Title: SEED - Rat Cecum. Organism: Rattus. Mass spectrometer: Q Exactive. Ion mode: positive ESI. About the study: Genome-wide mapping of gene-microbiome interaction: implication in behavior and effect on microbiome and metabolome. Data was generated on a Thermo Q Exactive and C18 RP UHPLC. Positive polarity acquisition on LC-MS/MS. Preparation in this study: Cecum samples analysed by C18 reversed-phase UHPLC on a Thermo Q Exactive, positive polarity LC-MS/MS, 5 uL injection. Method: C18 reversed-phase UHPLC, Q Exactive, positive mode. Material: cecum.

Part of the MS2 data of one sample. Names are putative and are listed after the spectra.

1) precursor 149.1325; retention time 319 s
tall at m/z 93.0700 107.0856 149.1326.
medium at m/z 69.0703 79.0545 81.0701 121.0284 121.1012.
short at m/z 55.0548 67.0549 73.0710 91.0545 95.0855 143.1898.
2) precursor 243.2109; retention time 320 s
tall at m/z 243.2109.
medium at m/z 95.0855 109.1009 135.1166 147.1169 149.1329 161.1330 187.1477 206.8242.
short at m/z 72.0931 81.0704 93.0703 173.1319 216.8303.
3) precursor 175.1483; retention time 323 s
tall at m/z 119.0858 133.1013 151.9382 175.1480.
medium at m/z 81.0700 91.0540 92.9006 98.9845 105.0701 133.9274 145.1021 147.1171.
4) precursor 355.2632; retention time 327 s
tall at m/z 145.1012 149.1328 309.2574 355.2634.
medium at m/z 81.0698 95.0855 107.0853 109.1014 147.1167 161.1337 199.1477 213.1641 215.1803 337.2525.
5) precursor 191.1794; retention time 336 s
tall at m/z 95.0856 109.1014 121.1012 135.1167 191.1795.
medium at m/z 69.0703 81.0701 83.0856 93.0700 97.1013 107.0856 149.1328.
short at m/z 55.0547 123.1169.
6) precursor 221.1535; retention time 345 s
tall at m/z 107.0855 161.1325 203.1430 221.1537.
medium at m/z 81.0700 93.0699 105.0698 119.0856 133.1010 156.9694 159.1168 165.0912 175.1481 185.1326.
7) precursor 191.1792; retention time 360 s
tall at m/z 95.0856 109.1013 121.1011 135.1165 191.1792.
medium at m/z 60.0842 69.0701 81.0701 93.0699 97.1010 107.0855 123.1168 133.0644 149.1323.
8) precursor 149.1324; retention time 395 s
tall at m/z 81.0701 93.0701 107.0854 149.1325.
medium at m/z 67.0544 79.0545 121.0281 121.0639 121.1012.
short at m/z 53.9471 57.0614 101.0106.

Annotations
1 (149.1325): Ion formula C11H17+; adduct and structure open.
Assigned peaks: 149.1326: precursor; 121.1012: C9H13+ loss of C2H4; 107.0856: C8H11+ loss of C3H6; 95.0855: C7H11+ loss of C4H6; 93.0700: C7H9+ loss of C4H8; 91.0545: C7H7+ loss of C4H10; 81.0701: C6H9+ loss of C5H8; 79.0545: C6H7+ loss of C5H10; 69.0703: C5H9+ loss of C6H8; 55.0548: C4H7+ loss of C7H10
2 (243.2109): Ion formula C18H27+; adduct and structure open.
Assigned peaks: 243.2109: precursor; 187.1477: C14H19+ loss of C4H8; 173.1319: C13H17+ loss of C5H10; 161.1330: C12H17+ loss of C6H10; 149.1329: C11H17+ loss of C7H10; 147.1169: C11H15+ loss of C7H12; 135.1166: C10H15+; 109.1009: C8H13+; 95.0855: C7H11+; 93.0703: C7H9+; 81.0704: C6H9+
Ranked candidates: CC12CC=CC1C1CCC3=CCCCC3C1CC2 as [M+H]+ 0.17; CC12CCC3C4CCC(O)CC4CCC3C1CCC2O as [M+H-2H2O]+ 0.10; CC12CCC3C4CCCC=C4CCC3C1CCC2O as [M+H-H2O]+ 0.08; other 0.65
3 (175.1483): Ion formula C13H19+; adduct and structure open.
Assigned peaks: 175.1480: precursor; 147.1171: C11H15+ loss of C2H4; 145.1021: C11H13+ loss of C2H6; 133.1013: C10H13+ loss of C3H6; 119.0858: C9H11+ loss of C4H8; 105.0701: C8H9+ loss of C5H10; 91.0540: C7H7+ loss of C6H12; 81.0700: C6H9+ loss of C7H10
4 (355.2632): Ion formula C24H35O2+; adduct and structure open.
Assigned peaks: 355.2634: precursor; 337.2525: C24H33O+ loss of H2O; 309.2574: C23H33+ loss of CH2O2; 215.1803: C16H23+; 213.1641: C16H21+; 199.1477: C15H19+; 149.1328: C11H17+; 147.1167: C11H15+; 145.1012: C11H13+; 109.1014: C8H13+; 107.0853: C8H11+; 95.0855: C7H11+; 81.0698: C6H9+
5 (191.1794): Ion formula C14H23+; adduct and structure open.
Assigned peaks: 191.1795: precursor; 149.1328: C11H17+ loss of C3H6; 135.1167: C10H15+ loss of C4H8; 123.1169: C9H15+ loss of C5H8; 121.1012: C9H13+ loss of C5H10; 109.1014: C8H13+ loss of C6H10; 107.0856: C8H11+ loss of C6H12; 97.1013: C7H13+ loss of C7H10; 95.0856: C7H11+ loss of C7H12; 93.0700: C7H9+ loss of C7H14; 83.0856: C6H11+; 81.0701: C6H9+; 69.0703: C5H9+; 55.0547: C4H7+
6 (221.1535): C14H21O2+; most likely C14H20O2 as [M+H]+. No structure assigned.
Assigned peaks: 221.1537: precursor; 203.1430: C14H19O+ loss of H2O; 185.1326: C14H17+ loss of 2 H2O; 175.1481: C13H19+ loss of CH2O2; 165.0912: C10H13O2+ loss of C4H8; 161.1325: C12H17+ loss of C2H4O2; 159.1168: C12H15+ loss of C2H6O2; 133.1010: C10H13+ loss of C4H8O2; 119.0856: C9H11+; 107.0855: C8H11+; 105.0698: C8H9+; 93.0699: C7H9+; 81.0700: C6H9+
7 (191.1792): Ion formula C14H23+; adduct and structure open.
Assigned peaks: 191.1792: precursor; 149.1323: C11H17+ loss of C3H6; 135.1165: C10H15+ loss of C4H8; 123.1168: C9H15+ loss of C5H8; 121.1011: C9H13+ loss of C5H10; 109.1013: C8H13+ loss of C6H10; 107.0855: C8H11+ loss of C6H12; 97.1010: C7H13+ loss of C7H10; 95.0856: C7H11+ loss of C7H12; 93.0699: C7H9+ loss of C7H14; 81.0701: C6H9+; 69.0701: C5H9+
8 (149.1324): Ion formula C11H17+; adduct and structure open.
Assigned peaks: 149.1325: precursor; 121.1012: C9H13+ loss of C2H4; 107.0854: C8H11+ loss of C3H6; 93.0701: C7H9+ loss of C4H8; 81.0701: C6H9+ loss of C5H8; 79.0545: C6H7+ loss of C5H10; 67.0544: C5H7+ loss of C6H10
